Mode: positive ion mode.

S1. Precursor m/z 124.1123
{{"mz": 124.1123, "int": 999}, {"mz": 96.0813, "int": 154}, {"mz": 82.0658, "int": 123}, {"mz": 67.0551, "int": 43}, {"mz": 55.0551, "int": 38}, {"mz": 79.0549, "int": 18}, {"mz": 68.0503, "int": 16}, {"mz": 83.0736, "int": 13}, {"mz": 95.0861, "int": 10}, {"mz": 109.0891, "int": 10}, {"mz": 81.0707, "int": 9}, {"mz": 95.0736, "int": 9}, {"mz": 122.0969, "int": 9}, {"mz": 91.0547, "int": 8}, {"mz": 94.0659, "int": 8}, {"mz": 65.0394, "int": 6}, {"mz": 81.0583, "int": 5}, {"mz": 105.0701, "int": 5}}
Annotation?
Ion formula C8H14N+; adduct and structure open. Class: Pyridines and derivatives. CE 27.5.
Candidates for C8H13N [M+H]+, with the chance of each: 2-(2'-Propenyl)-delta-1-piperideine, C=CCC1=NCCCC1 (0.07); 1,2,3,5,6,7-hexahydroindolizine, C1=C2CCCN2CCC1 (0.03); something else (0.90)
Fragment ions: m/z 55.0551 C4H7+ loss of C4H7N; m/z 67.0551 C5H7+ loss of C3H7N; m/z 68.0503 C4H6N+ loss of C4H8; m/z 79.0549 C6H7+ loss of C2H7N; m/z 81.0707 C6H9+ loss of C2H5N; m/z 82.0658 C5H8N+ loss of C3H6; m/z 94.0659 C6H8N+ loss of C2H6; m/z 95.0861 C7H11+ loss of CH3N; m/z 96.0813 C6H10N+ loss of C2H4; m/z 124.1123 C8H14N+ precursor

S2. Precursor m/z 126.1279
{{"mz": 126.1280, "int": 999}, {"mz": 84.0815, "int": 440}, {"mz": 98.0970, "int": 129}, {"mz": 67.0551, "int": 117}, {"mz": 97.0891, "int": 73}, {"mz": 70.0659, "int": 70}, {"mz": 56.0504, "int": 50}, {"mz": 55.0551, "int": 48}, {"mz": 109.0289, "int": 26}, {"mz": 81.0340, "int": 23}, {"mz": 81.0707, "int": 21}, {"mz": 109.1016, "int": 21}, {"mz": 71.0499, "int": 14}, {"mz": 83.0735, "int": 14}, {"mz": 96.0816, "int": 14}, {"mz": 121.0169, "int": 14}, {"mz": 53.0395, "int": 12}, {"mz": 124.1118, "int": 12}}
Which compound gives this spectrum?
Ion formula C8H16N+; adduct and structure open. CE 27.5.
Candidates for C8H15N [M+H]+, with the chance of each: N-but-1-enylbutan-1-imine, CCC=CN=CCCC (0.13); N-(2-methylprop-1-enyl)butan-1-imine, CCCC=NC=C(C)C (0.05); something else (0.82)
Fragment ions: m/z 55.0551 C4H7+ loss of C4H9N; m/z 56.0504 C3H6N+ loss of C5H10; m/z 67.0551 C5H7+ loss of C3H9N; m/z 70.0659 C4H8N+ loss of C4H8; m/z 81.0707 C6H9+ loss of C2H7N; m/z 84.0815 C5H10N+ loss of C3H6; m/z 98.0970 C6H12N+ loss of C2H4; m/z 109.1016 C8H13+ loss of NH3; m/z 126.1280 C8H16N+ precursor

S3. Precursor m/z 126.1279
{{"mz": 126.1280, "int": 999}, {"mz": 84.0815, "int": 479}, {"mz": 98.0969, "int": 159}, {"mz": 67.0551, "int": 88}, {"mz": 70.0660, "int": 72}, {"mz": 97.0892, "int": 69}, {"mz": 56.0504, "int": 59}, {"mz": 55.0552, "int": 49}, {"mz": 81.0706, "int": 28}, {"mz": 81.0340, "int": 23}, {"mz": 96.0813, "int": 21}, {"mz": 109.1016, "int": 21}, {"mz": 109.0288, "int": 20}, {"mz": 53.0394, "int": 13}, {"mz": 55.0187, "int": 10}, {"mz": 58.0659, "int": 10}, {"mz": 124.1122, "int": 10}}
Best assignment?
Ion formula C8H16N+; adduct and structure open. CE 27.5.
Candidates for C8H15N [M+H]+, with the chance of each: N-but-1-enylbutan-1-imine, CCC=CN=CCCC (0.13); N-(2-methylprop-1-enyl)butan-1-imine, CCCC=NC=C(C)C (0.05); something else (0.82)
Fragment ions: m/z 55.0552 C4H7+ loss of C4H9N; m/z 56.0504 C3H6N+ loss of C5H10; m/z 67.0551 C5H7+ loss of C3H9N; m/z 70.0660 C4H8N+ loss of C4H8; m/z 81.0706 C6H9+ loss of C2H7N; m/z 84.0815 C5H10N+ loss of C3H6; m/z 96.0813 C6H10N+ loss of C2H6; m/z 98.0969 C6H12N+ loss of C2H4; m/z 109.1016 C8H13+ loss of NH3; m/z 126.1280 C8H16N+ precursor

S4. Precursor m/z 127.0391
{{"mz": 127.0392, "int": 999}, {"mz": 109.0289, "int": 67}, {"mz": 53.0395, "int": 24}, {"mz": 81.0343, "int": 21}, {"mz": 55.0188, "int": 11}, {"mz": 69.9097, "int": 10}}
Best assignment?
Ion formula C6H7O3+; adduct and structure open. CE 27.5.
Fragment ions: m/z 53.0395 C4H5+ loss of C2H2O3; m/z 55.0188 C3H3O+ loss of C3H4O2; m/z 81.0343 C5H5O+ loss of CH2O2; m/z 109.0289 C6H5O2+ loss of H2O; m/z 127.0392 C6H7O3+ precursor

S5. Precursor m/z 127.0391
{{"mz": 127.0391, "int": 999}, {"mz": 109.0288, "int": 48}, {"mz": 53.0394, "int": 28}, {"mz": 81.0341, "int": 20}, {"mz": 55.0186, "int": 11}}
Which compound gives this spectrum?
Ion formula C6H7O3+; adduct and structure open. CE 27.5.
Fragment ions: m/z 53.0394 C4H5+ loss of C2H2O3; m/z 55.0186 C3H3O+ loss of C3H4O2; m/z 81.0341 C5H5O+ loss of CH2O2; m/z 109.0288 C6H5O2+ loss of H2O; m/z 127.0391 C6H7O3+ precursor

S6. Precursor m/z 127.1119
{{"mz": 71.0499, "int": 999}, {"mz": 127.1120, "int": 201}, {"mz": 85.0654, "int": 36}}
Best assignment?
Ion C8H15O+, likely [M+H]+ of C8H14O; structure open. CE 27.5.
Candidates for C8H14O [M+H]+, with the chance of each: octenal, CCCCCC=CC=O (0.37); 3-Octen-2-one, CCCCC=CC(C)=O (0.19); 6-methylhept-2-enal, CC(C)CCC=CC=O (0.04); something else (0.40)
Fragment ions: m/z 71.0499 C4H7O+ loss of C4H8; m/z 127.1120 C8H15O+ precursor

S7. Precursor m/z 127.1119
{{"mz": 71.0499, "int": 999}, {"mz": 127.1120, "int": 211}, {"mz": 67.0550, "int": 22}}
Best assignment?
Ion C8H15O+, likely [M+H]+ of C8H14O; structure open. CE 27.5.
Fragment ions: m/z 71.0499 C4H7O+ loss of C4H8; m/z 127.1120 C8H15O+ precursor

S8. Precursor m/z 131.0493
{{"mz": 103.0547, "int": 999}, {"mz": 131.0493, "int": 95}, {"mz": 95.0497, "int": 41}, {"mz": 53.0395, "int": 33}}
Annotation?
Ion formula C9H7O+; adduct and structure open. CE 27.5.
Candidates for C9H8O2 [M+H-H2O]+, with the chance of each: Cinnamic acid, O=C(O)C=Cc1ccccc1 (0.30); something else (0.70)
Fragment ions: m/z 103.0547 C8H7+ loss of CO; m/z 131.0493 C9H7O+ precursor

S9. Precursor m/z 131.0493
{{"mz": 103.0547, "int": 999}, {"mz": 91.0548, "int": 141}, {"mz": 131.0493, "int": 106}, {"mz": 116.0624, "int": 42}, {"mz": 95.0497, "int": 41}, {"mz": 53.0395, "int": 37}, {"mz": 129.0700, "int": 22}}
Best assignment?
Ion formula C9H7O+; adduct and structure open. CE 27.5.
Candidates for C9H8O2 [M+H-H2O]+, with the chance of each: Cinnamic acid, O=C(O)C=Cc1ccccc1 (0.30); something else (0.70)
Fragment ions: m/z 103.0547 C8H7+ loss of CO; m/z 131.0493 C9H7O+ precursor

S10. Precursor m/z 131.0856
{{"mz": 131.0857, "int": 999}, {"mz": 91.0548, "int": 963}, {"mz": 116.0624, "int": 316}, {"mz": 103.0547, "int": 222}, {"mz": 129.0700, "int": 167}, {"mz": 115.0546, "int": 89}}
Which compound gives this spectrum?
Ion formula C10H11+; adduct and structure open. Class: Benzene and substituted derivatives. CE 27.5.
Fragment ions: m/z 91.0548 C7H7+ loss of C3H4; m/z 103.0547 C8H7+ loss of C2H4; m/z 115.0546 C9H7+ loss of CH4; m/z 116.0624 C9H8+•; m/z 131.0857 C10H11+ precursor

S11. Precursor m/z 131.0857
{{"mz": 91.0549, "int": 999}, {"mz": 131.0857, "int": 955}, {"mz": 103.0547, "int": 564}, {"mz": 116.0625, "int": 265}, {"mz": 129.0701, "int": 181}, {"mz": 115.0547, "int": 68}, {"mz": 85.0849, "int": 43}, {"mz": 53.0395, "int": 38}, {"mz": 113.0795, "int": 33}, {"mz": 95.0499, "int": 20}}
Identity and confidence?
Ion formula C10H11+; adduct and structure open. Class: Benzene and substituted derivatives. CE 27.5.
Fragment ions: m/z 91.0549 C7H7+ loss of C3H4; m/z 103.0547 C8H7+ loss of C2H4; m/z 115.0547 C9H7+ loss of CH4; m/z 116.0625 C9H8+•; m/z 131.0857 C10H11+ precursor

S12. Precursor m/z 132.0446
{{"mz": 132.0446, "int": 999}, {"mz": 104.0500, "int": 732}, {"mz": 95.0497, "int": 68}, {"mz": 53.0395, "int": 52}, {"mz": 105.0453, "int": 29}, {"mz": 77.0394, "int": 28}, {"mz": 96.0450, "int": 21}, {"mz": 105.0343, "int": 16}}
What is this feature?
Ion formula C8H6NO+; adduct and structure open. CE 27.5.
Fragment ions: m/z 104.0500 C7H6N+ loss of CO; m/z 132.0446 C8H6NO+ precursor

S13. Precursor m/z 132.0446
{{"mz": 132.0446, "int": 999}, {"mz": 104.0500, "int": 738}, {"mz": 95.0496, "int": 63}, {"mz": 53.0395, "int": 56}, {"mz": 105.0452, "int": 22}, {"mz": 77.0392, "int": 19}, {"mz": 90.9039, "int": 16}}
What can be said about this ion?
Ion formula C8H6NO+; adduct and structure open. CE 27.5.
Fragment ions: m/z 104.0500 C7H6N+ loss of CO; m/z 132.0446 C8H6NO+ precursor

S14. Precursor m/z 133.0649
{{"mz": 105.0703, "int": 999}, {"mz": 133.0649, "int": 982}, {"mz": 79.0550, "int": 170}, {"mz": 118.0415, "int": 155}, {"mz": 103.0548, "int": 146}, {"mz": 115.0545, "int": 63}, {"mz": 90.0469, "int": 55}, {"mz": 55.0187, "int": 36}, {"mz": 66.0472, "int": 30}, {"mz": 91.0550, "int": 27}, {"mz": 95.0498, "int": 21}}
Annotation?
Ion C9H9O+, likely [M+H]+ of C9H8O; structure open. CE 27.5.
Candidates for C9H8O [M+H]+, with the chance of each: 6-methyl-1-benzofuran, Cc1ccc2ccoc2c1 (0.04); 4-Methylbenzofuran, Cc1cccc2occc12 (0.03); 5-methyl-1-benzofuran, Cc1ccc2occc2c1 (0.03); something else (0.90)
Fragment ions: m/z 79.0550 C6H7+ loss of C3H2O; m/z 103.0548 C8H7+ loss of CH2O; m/z 105.0703 C8H9+ loss of CO; m/z 115.0545 C9H7+ loss of H2O; m/z 118.0415 C8H6O+•; m/z 133.0649 C9H9O+ precursor

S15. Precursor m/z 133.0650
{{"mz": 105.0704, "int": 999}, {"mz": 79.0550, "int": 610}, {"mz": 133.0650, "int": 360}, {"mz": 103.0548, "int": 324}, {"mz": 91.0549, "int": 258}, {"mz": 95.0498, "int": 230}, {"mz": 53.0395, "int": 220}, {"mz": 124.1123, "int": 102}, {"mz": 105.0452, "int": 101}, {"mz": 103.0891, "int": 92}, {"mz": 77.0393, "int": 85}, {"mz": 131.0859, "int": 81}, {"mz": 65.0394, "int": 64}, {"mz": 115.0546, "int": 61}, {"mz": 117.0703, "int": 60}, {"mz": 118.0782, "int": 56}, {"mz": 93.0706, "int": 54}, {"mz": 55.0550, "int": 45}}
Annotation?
Ion formula C9H9O+; adduct and structure open. CE 27.5.
Fragment ions: m/z 53.0395 C4H5+ loss of C5H4O; m/z 65.0394 C5H5+ loss of C4H4O; m/z 77.0393 C6H5+ loss of C3H4O; m/z 79.0550 C6H7+ loss of C3H2O; m/z 91.0549 C7H7+ loss of C2H2O; m/z 95.0498 C6H7O+ loss of C3H2; m/z 103.0548 C8H7+ loss of CH2O; m/z 105.0704 C8H9+ loss of CO; m/z 115.0546 C9H7+ loss of H2O; m/z 133.0650 C9H9O+ precursor

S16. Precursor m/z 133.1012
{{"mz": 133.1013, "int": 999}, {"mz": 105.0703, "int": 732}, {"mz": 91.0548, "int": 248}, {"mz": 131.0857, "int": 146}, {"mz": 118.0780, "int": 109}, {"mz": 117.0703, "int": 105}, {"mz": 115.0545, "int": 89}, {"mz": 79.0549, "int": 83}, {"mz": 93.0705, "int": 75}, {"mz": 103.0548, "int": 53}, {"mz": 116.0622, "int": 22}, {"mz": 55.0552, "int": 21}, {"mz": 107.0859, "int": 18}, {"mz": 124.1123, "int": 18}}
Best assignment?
Ion formula C10H13+; adduct and structure open. Class: Benzene and substituted derivatives. CE 27.5.
Fragment ions: m/z 79.0549 C6H7+ loss of C4H6; m/z 91.0548 C7H7+ loss of C3H6; m/z 93.0705 C7H9+ loss of C3H4; m/z 103.0548 C8H7+ loss of C2H6; m/z 105.0703 C8H9+ loss of C2H4; m/z 117.0703 C9H9+ loss of CH4; m/z 118.0780 C9H10+•; m/z 133.1013 C10H13+ precursor

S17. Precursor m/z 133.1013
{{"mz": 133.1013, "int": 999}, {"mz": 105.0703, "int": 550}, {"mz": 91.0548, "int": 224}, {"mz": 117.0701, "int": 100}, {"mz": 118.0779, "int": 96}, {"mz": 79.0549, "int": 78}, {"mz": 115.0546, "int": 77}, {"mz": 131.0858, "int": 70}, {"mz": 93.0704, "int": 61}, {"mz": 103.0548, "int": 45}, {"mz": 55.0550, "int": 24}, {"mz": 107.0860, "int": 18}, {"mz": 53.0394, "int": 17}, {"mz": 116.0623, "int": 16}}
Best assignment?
Ion formula C10H13+; adduct and structure open. Class: Benzene and substituted derivatives. CE 27.5.
Fragment ions: m/z 55.0550 C4H7+ loss of C6H6; m/z 79.0549 C6H7+ loss of C4H6; m/z 91.0548 C7H7+ loss of C3H6; m/z 93.0704 C7H9+ loss of C3H4; m/z 103.0548 C8H7+ loss of C2H6; m/z 105.0703 C8H9+ loss of C2H4; m/z 117.0701 C9H9+ loss of CH4; m/z 118.0779 C9H10+•; m/z 133.1013 C10H13+ precursor

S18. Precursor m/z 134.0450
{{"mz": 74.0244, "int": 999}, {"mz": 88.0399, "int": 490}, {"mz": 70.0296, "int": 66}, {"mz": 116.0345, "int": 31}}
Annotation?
[M+H]+ of C4H7NO4: Aspartic acid, NC(CC(=O)O)C(=O)O. Class: Carboxylic acids and derivatives. CE 27.5.
Candidates for C4H7NO4 [M+H]+, with the chance of each: Aspartic acid, NC(CC(=O)O)C(=O)O (0.97); something else (0.03)
Fragment ions: m/z 70.0296 C3H4NO+ loss of CH2O2 + H2O; m/z 74.0244 C2H4NO2+ loss of C2H4O2; m/z 88.0399 C3H6NO2+ loss of CH2O2

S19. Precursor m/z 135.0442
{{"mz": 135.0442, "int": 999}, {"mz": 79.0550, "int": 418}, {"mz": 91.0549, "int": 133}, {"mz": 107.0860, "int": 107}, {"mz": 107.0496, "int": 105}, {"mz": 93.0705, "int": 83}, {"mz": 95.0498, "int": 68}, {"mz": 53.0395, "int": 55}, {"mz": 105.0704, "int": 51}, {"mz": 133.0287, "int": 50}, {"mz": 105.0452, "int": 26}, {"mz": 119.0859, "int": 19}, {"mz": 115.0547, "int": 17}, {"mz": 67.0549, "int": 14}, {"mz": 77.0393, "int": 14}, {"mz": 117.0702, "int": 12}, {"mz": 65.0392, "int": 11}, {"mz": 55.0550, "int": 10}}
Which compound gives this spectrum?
Ion formula C8H7O2+; adduct and structure open. CE 27.5.
Fragment ions: m/z 53.0395 C4H5+ loss of C4H2O2; m/z 79.0550 C6H7+ loss of C2O2; m/z 91.0549 C7H7+ loss of CO2; m/z 107.0496 C7H7O+ loss of CO; m/z 135.0442 C8H7O2+ precursor

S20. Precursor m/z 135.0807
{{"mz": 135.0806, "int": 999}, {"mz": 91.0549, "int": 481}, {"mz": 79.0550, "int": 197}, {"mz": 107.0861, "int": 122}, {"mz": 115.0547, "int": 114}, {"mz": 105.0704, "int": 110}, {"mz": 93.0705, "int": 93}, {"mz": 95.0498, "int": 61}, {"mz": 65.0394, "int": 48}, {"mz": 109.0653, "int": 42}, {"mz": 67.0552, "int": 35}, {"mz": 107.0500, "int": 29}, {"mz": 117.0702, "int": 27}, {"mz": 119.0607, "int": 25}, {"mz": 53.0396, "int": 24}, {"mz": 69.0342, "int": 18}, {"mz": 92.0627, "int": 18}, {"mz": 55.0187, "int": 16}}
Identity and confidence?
Ion formula C9H11O+; adduct and structure open. CE 27.5.
Fragment ions: m/z 53.0396 C4H5+ loss of C5H6O; m/z 65.0394 C5H5+ loss of C4H6O; m/z 67.0552 C5H7+ loss of C4H4O; m/z 79.0550 C6H7+ loss of C3H4O; m/z 91.0549 C7H7+ loss of C2H4O; m/z 93.0705 C7H9+ loss of C2H2O; m/z 95.0498 C6H7O+ loss of C3H4; m/z 105.0704 C8H9+ loss of CH2O; m/z 107.0500 C7H7O+ loss of C2H4; m/z 107.0861 C8H11+ loss of CO; m/z 109.0653 C7H9O+ loss of C2H2; m/z 117.0702 C9H9+ loss of H2O; m/z 135.0806 C9H11O+ precursor

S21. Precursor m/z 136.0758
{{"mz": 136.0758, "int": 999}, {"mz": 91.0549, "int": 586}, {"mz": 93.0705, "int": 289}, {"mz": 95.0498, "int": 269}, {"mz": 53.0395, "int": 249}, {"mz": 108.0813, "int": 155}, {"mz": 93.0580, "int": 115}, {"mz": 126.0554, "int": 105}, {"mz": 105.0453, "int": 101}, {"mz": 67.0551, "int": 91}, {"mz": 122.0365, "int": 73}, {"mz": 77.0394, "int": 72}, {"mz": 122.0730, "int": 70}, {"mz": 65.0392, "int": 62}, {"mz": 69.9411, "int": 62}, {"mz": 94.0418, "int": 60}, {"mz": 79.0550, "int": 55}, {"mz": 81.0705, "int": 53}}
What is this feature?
Ion formula C8H10NO+; adduct and structure open. CE 27.5.
Fragment ions: m/z 53.0395 C4H5+ loss of C4H5NO; m/z 65.0392 C5H5+ loss of C3H5NO; m/z 67.0551 C5H7+ loss of C3H3NO; m/z 77.0394 C6H5+ loss of C2H5NO; m/z 79.0550 C6H7+ loss of C2H3NO; m/z 81.0705 C6H9+ loss of C2HNO; m/z 91.0549 C7H7+ loss of CH3NO; m/z 93.0705 C7H9+ loss of HNCO; m/z 94.0418 C6H6O+•; m/z 95.0498 C6H7O+ loss of C2H3N; m/z 108.0813 C7H10N+ loss of CO; m/z 136.0758 C8H10NO+ precursor

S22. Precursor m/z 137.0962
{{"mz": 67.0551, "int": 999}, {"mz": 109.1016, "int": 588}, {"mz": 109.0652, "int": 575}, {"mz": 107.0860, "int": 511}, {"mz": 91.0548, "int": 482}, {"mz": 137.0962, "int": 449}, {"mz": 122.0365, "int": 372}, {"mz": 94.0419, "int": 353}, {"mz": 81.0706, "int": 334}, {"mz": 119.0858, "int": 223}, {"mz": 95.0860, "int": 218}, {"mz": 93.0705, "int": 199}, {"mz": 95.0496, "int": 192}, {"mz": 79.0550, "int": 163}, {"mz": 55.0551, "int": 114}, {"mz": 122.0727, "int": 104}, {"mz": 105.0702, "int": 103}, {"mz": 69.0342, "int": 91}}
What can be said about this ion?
Ion formula C9H13O+; adduct and structure open. CE 27.5.
Fragment ions: m/z 55.0551 C4H7+ loss of C5H6O; m/z 67.0551 C5H7+ loss of C4H6O; m/z 69.0342 C4H5O+ loss of C5H8; m/z 79.0550 C6H7+ loss of C3H6O; m/z 81.0706 C6H9+ loss of C3H4O; m/z 91.0548 C7H7+ loss of C2H6O; m/z 93.0705 C7H9+ loss of C2H4O; m/z 94.0419 C6H6O+•; m/z 95.0496 C6H7O+ loss of C3H6; m/z 95.0860 C7H11+ loss of C2H2O; m/z 105.0702 C8H9+ loss of CH4O; m/z 107.0860 C8H11+ loss of CH2O; m/z 109.0652 C7H9O+ loss of C2H4; m/z 109.1016 C8H13+ loss of CO; m/z 119.0858 C9H11+ loss of H2O; m/z 122.0727 C8H10O+•; m/z 137.0962 C9H13O+ precursor

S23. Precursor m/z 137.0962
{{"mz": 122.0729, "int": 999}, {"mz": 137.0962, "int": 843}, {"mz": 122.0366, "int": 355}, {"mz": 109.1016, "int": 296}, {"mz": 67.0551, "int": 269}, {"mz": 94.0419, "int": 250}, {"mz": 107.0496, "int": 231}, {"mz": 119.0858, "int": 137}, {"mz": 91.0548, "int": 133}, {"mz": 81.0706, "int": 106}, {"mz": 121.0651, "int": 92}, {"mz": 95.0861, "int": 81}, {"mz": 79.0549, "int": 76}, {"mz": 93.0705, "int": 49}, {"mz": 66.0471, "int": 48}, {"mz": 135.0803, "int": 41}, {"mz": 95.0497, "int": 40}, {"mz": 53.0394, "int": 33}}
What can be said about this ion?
Ion C9H13O+, likely [M+H]+ of C9H12O; structure open. CE 27.5.
Candidates for C9H12O [M+H]+, with the chance of each: Mesitol, Cc1cc(C)c(O)c(C)c1 (0.40); 2,4,4-trimethylcyclohexa-2,5-dien-1-one, CC1=CC(C)(C)C=CC1=O (0.20); 2,3,6-Trimethylphenol, Cc1ccc(C)c(O)c1C (0.06); 3,4,5-trimethylphenol, Cc1cc(O)cc(C)c1C (0.05); 2,3,5-trimethylphenol, Cc1cc(C)c(C)c(O)c1 (0.04); something else (0.25)
Fragment ions: m/z 67.0551 C5H7+ loss of C4H6O; m/z 79.0549 C6H7+ loss of C3H6O; m/z 81.0706 C6H9+ loss of C3H4O; m/z 91.0548 C7H7+ loss of C2H6O; m/z 93.0705 C7H9+ loss of C2H4O; m/z 94.0419 C6H6O+•; m/z 95.0497 C6H7O+ loss of C3H6; m/z 95.0861 C7H11+ loss of C2H2O; m/z 107.0496 C7H7O+ loss of C2H6; m/z 109.1016 C8H13+ loss of CO; m/z 119.0858 C9H11+ loss of H2O; m/z 121.0651 C8H9O+ loss of CH4; m/z 122.0729 C8H10O+•; m/z 137.0962 C9H13O+ precursor

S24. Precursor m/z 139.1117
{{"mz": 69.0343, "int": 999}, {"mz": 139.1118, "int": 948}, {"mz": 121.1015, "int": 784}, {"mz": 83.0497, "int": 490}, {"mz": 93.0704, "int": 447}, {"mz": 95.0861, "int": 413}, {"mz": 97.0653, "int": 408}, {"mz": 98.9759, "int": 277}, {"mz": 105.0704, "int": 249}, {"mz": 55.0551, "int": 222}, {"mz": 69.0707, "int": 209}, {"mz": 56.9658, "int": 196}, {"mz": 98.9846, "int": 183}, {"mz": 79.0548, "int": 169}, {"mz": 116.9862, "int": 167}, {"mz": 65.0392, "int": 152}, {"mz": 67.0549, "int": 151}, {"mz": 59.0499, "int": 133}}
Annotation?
Ion formula C9H15O+; adduct and structure open. CE 27.5.
Fragment ions: m/z 55.0551 C4H7+ loss of C5H8O; m/z 59.0499 C3H7O+ loss of C6H8; m/z 65.0392 C5H5+ loss of C4H10O; m/z 67.0549 C5H7+ loss of C4H8O; m/z 69.0343 C4H5O+ loss of C5H10; m/z 69.0707 C5H9+ loss of C4H6O; m/z 79.0548 C6H7+ loss of C3H8O; m/z 83.0497 C5H7O+ loss of C4H8; m/z 93.0704 C7H9+ loss of C2H6O; m/z 95.0861 C7H11+ loss of C2H4O; m/z 97.0653 C6H9O+ loss of C3H6; m/z 105.0704 C8H9+ loss of CH6O; m/z 121.1015 C9H13+ loss of H2O; m/z 139.1118 C9H15O+ precursor

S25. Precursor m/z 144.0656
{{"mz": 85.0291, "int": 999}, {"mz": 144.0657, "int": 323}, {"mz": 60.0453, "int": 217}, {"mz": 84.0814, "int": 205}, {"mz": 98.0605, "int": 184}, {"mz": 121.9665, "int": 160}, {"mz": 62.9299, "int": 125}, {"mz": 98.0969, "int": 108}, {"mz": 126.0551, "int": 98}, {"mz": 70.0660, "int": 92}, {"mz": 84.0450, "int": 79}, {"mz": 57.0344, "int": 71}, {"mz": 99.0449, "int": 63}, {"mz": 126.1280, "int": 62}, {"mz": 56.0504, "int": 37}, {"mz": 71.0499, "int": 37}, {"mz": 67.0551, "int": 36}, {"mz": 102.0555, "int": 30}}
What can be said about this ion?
Ion formula C6H10NO3+; adduct and structure open. CE 27.5.
Fragment ions: m/z 57.0344 C3H5O+ loss of C3H5NO2; m/z 60.0453 C2H6NO+ loss of C4H4O2; m/z 70.0660 C4H8N+ loss of C2H2O3; m/z 84.0450 C4H6NO+ loss of C2H4O2; m/z 85.0291 C4H5O2+ loss of C2H5NO; m/z 98.0605 C5H8NO+ loss of CH2O2; m/z 99.0449 C5H7O2+ loss of CH3NO; m/z 126.0551 C6H8NO2+ loss of H2O; m/z 144.0657 C6H10NO3+ precursor

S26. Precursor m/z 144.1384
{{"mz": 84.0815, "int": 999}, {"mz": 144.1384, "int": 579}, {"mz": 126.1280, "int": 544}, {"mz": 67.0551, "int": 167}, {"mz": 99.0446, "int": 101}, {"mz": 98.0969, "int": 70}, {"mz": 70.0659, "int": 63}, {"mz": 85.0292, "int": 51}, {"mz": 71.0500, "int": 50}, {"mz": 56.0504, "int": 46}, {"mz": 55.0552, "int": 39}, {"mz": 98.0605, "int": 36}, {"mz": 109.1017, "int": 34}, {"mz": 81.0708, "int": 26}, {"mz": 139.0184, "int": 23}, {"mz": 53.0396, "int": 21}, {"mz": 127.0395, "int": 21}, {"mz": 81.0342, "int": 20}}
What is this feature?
Ion C8H18NO+, likely [M+H]+ of C8H17NO; structure open. CE 27.5.
Fragment ions: m/z 56.0504 C3H6N+ loss of C5H12O; m/z 67.0551 C5H7+ loss of C3H11NO; m/z 70.0659 C4H8N+ loss of C4H10O; m/z 71.0500 C4H7O+ loss of C4H11N; m/z 84.0815 C5H10N+ loss of C3H8O; m/z 98.0969 C6H12N+ loss of C2H6O; m/z 126.1280 C8H16N+ loss of H2O; m/z 144.1384 C8H18NO+ precursor

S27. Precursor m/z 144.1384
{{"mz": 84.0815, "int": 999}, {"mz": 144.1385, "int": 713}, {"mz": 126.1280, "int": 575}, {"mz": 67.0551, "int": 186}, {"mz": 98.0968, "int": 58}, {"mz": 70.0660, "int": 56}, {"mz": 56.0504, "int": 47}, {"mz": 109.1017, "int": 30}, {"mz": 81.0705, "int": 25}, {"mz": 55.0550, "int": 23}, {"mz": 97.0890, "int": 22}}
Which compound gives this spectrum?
Ion C8H18NO+, likely [M+H]+ of C8H17NO; structure open. CE 27.5.
Fragment ions: m/z 56.0504 C3H6N+ loss of C5H12O; m/z 67.0551 C5H7+ loss of C3H11NO; m/z 70.0660 C4H8N+ loss of C4H10O; m/z 84.0815 C5H10N+ loss of C3H8O; m/z 98.0968 C6H12N+ loss of C2H6O; m/z 126.1280 C8H16N+ loss of H2O; m/z 144.1385 C8H18NO+ precursor

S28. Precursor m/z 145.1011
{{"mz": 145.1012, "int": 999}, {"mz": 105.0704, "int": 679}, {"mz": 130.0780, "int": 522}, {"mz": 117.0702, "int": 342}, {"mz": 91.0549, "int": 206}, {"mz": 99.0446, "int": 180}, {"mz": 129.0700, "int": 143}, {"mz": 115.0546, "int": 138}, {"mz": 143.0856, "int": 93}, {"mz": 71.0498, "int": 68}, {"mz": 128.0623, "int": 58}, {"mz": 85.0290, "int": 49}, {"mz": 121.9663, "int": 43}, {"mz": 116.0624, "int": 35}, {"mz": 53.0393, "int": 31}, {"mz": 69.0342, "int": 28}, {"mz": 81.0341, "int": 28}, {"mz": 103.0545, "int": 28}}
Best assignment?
Ion formula C11H13+; adduct and structure open. CE 27.5.
Fragment ions: m/z 53.0393 C4H5+ loss of C7H8; m/z 91.0549 C7H7+ loss of C4H6; m/z 103.0545 C8H7+ loss of C3H6; m/z 105.0704 C8H9+ loss of C3H4; m/z 115.0546 C9H7+ loss of C2H6; m/z 117.0702 C9H9+ loss of C2H4; m/z 129.0700 C10H9+ loss of CH4; m/z 130.0780 C10H10+•; m/z 145.1012 C11H13+ precursor

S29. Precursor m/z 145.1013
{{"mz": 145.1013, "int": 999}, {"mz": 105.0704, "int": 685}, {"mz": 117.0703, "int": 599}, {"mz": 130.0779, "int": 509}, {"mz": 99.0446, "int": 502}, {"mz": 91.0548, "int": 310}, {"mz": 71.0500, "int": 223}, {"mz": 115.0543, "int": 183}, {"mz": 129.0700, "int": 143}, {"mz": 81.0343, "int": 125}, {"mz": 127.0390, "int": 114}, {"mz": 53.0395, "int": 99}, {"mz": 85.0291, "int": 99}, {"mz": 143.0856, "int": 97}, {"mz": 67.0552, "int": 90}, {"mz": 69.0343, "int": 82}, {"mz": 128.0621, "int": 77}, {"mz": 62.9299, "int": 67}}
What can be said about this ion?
Ion formula C11H13+; adduct and structure open. CE 27.5.
Fragment ions: m/z 53.0395 C4H5+ loss of C7H8; m/z 67.0552 C5H7+ loss of C6H6; m/z 91.0548 C7H7+ loss of C4H6; m/z 105.0704 C8H9+ loss of C3H4; m/z 115.0543 C9H7+ loss of C2H6; m/z 117.0703 C9H9+ loss of C2H4; m/z 129.0700 C10H9+ loss of CH4; m/z 130.0779 C10H10+•; m/z 145.1013 C11H13+ precursor

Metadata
Organism listed for the study: Punica granatum
MS platform: Q Exactive
Project: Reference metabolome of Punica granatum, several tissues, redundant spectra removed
